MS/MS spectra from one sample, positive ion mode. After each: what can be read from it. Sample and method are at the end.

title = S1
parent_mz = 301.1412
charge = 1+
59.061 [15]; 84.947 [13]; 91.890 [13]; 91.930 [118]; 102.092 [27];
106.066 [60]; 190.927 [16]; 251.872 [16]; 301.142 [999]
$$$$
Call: Not annotated. Retention time: 11.8 min.

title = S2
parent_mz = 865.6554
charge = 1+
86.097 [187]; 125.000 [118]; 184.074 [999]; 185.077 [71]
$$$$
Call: No annotation. Retention time: 11.8 min.

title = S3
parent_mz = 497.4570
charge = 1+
55.055 [46] "C4H7+"; 57.071 [895] "C4H9+"; 59.061 [135]; 71.086 [999] "C5H11+"; 83.050 [94] "C5H7O+";
85.102 [817] "C6H13+"; 89.060 [84]; 91.932 [159]; 99.118 [169] "C7H15+"; 101.060 [490] "C5H9O2+";
104.108 [48]; 111.045 [463] "C6H7O2+"; 113.133 [44] "C8H17+"; 129.055 [562] "C6H9O3+"; 147.066 [408] "C6H11O4+";
184.074 [109]; 297.243 [253] "C18H33O3+"; 311.259 [152] "C19H35O3+"; 315.253 [43] "C18H35O4+"; 497.456 [40] "C31H61O4+ precursor"
$$$$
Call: Composition C31H61O4+; not identified further. Class: Fatty Acyls. (p = 0.99). Retention time: 11.9 min.

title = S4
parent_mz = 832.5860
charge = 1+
86.097 [195] "C5H12N+"; 125.000 [108] "C2H6O4P+"; 184.074 [999]; 185.077 [66]
$$$$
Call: [M+H]+ of PC 40:7, C48H82NO8P (rule-based lipid annotation). Only the total of carbons and double bonds is known. Retention time: 11.9 min.

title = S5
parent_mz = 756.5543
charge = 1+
86.097 [184] "C5H12N+"; 125.000 [106] "C2H6O4P+"; 184.074 [999]; 756.556 [92] "C42H79NO8P+ precursor"
$$$$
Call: Fragments are those of a phosphatidylcholine. Mass fits PC 34:3, C42H78NO8P, as [M+H]+. Sum composition; the individual chains are not resolved. Retention time: 11.9 min.

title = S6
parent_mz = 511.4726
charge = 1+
55.055 [53] "C4H7+"; 57.071 [743] "C4H9+"; 59.061 [44]; 71.086 [999] "C5H11+"; 83.050 [100] "C5H7O+";
85.102 [650] "C6H13+"; 89.060 [41]; 91.931 [56]; 99.118 [105] "C7H15+"; 101.060 [375] "C5H9O2+";
111.045 [408] "C6H7O2+"; 113.133 [77] "C8H17+"; 129.055 [432] "C6H9O3+"; 147.066 [392] "C6H11O4+"; 311.258 [248] "C19H35O3+";
329.269 [87] "C19H37O4+"; 469.331 [248]; 470.334 [263]
$$$$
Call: Composition C32H63O4+; not identified further. Class: Fatty Acyls. (p = 0.99). Retention time: 11.9 min.

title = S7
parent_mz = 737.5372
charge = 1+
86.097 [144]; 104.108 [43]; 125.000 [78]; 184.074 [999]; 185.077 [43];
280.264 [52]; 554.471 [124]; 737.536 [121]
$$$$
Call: No annotation. Retention time: 11.9 min.

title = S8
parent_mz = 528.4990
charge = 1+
57.071 [879] "C4H9+"; 59.061 [136]; 71.086 [999] "C5H11+"; 85.102 [794] "C6H13+"; 88.113 [216];
99.118 [58] "C7H15+"; 101.060 [453] "C5H9O2+"; 111.045 [397] "C6H7O2+"; 113.133 [63] "C8H17+"; 129.055 [487] "C6H9O3+";
147.066 [317] "C6H11O4+"; 311.259 [570]; 312.262 [60]; 329.269 [233] "C19H37O4+"; 469.331 [47];
511.472 [214] "C32H63O4+ (loss of NH3)"; 512.480 [45]
$$$$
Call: Composition C32H66NO4+; not identified further. Class: Fatty Acyls. (p = 1.00). Retention time: 11.9 min.

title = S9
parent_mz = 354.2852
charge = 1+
59.050 [219] "C3H7O+"; 87.045 [111] "C4H7O2+"; 103.076 [999] "C5H11O2+"; 175.133 [61] "C9H19O3+"
$$$$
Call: Ion C17H40NO6+, likely [M+NH4]+ of C17H36O6; structure open. Class: Organooxygen compounds. (p = 0.95). Retention time: 11.9 min.
Possible structures for C17H36O6 [M+NH4]+ (probability): CCCCOCCOCCOCOCCOCCOCCCC, p=42% | none of these, p=58%

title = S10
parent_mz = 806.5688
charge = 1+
60.082 [43] "C3H10N+"; 86.097 [217] "C5H12N+"; 125.000 [124] "C2H6O4P+"; 184.074 [999]; 806.570 [85] "C46H81NO8P+ precursor"
$$$$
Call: PC 38:6, C46H80NO8P, [M+H]+; phosphatidylcholine by its class-specific fragments. Retention time: 12.0 min.

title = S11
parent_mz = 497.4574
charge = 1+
57.071 [835] "C4H9+"; 71.086 [999] "C5H11+"; 83.050 [106] "C5H7O+"; 85.102 [634] "C6H13+"; 89.060 [42];
91.928 [50]; 91.934 [68]; 99.118 [146] "C7H15+"; 101.060 [495] "C5H9O2+"; 111.045 [392] "C6H7O2+";
113.133 [46] "C8H17+"; 129.055 [594] "C6H9O3+"; 147.066 [365] "C6H11O4+"; 184.074 [143]; 297.242 [152] "C18H33O3+";
311.258 [130] "C19H35O3+"
$$$$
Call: Composition C31H61O4+; not identified further. Class: Fatty Acyls. (p = 0.99). Retention time: 12.0 min.

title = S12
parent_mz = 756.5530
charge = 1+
86.097 [176] "C5H12N+"; 125.000 [101] "C2H6O4P+"; 184.074 [999]; 756.554 [83] "C42H79NO8P+ precursor"
$$$$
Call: PC 34:3, C42H78NO8P, [M+H]+; phosphatidylcholine by its class-specific fragments. Retention time: 12.0 min.

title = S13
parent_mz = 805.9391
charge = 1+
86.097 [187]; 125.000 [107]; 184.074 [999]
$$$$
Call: Unassigned. Retention time: 12.1 min.

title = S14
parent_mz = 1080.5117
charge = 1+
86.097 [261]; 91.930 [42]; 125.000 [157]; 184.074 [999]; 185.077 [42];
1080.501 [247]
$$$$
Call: No confident match or formula. Retention time: 12.1 min.

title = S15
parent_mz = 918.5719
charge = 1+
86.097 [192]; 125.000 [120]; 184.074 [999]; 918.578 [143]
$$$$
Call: Unassigned. Retention time: 12.1 min.

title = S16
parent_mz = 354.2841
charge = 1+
59.050 [228] "C3H7O+"; 87.045 [115] "C4H7O2+"; 103.076 [999] "C5H11O2+"; 175.133 [61] "C9H19O3+"
$$$$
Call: Ion C17H40NO6+, likely [M+NH4]+ of C17H36O6; structure open. Class: Organooxygen compounds. (p = 0.95). Retention time: 12.1 min.
Possible structures for C17H36O6 [M+NH4]+ (probability): CCCCOCCOCCOCOCCOCCOCCCC, p=42% | none of these, p=58%

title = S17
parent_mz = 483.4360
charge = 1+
57.071 [762] "C4H9+"; 61.959 [64]; 62.086 [52]; 71.086 [999] "C5H11+"; 72.876 [60];
85.102 [760] "C6H13+"; 89.060 [74]; 91.933 [82]; 99.118 [133] "C7H15+"; 101.060 [526] "C5H9O2+";
111.045 [555] "C6H7O2+"; 129.055 [736] "C6H9O3+"; 147.065 [425] "C6H11O4+"; 184.074 [72]; 258.248 [65];
297.242 [240] "C18H33O3+"; 319.069 [70]
$$$$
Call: Ion C30H59O4+, likely [M+H]+ of C30H58O4; structure open. Class: Fatty Acyls. (p = 0.97). Retention time: 12.1 min.
Possible structures for C30H58O4 [M+H]+ (probability): bis(10-methylundecyl) hexanedioate, CC(C)CCCCCCCCCOC(=O)CCCCC(=O)OCCCCCCCCCC(C)C, p=24% | didodecyl hexanedioate, CCCCCCCCCCCCOC(=O)CCCCC(=O)OCCCCCCCCCCCC, p=9% | bis(2-ethyldecyl) hexanedioate, CCCCCCCCC(CC)COC(=O)CCCCC(=O)OCC(CC)CCCCCCCC, p=5% | bis(2-butyloctyl) hexanedioate, CCCCCCC(CCCC)COC(=O)CCCCC(=O)OCC(CCCC)CCCCCC, p=4% | none of these, p=58%

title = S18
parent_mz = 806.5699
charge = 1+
86.097 [185] "C5H12N+"; 125.000 [118] "C2H6O4P+"; 184.074 [999]; 806.570 [70] "C46H81NO8P+ precursor"
$$$$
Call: Level 3: PC 38:6 | C46H80NO8P | [M+H]+. Retention time: 12.1 min.

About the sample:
Organism: Homo sapiens
Mass spectrometer: Q-Exactive
Preparation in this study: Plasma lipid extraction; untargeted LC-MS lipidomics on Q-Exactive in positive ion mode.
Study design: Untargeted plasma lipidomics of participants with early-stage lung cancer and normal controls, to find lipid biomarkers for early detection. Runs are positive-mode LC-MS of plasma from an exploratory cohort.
Material: plasma
Method: positive mode LC-MS, Q-Exactive
Clinical group: normal control
Dataset: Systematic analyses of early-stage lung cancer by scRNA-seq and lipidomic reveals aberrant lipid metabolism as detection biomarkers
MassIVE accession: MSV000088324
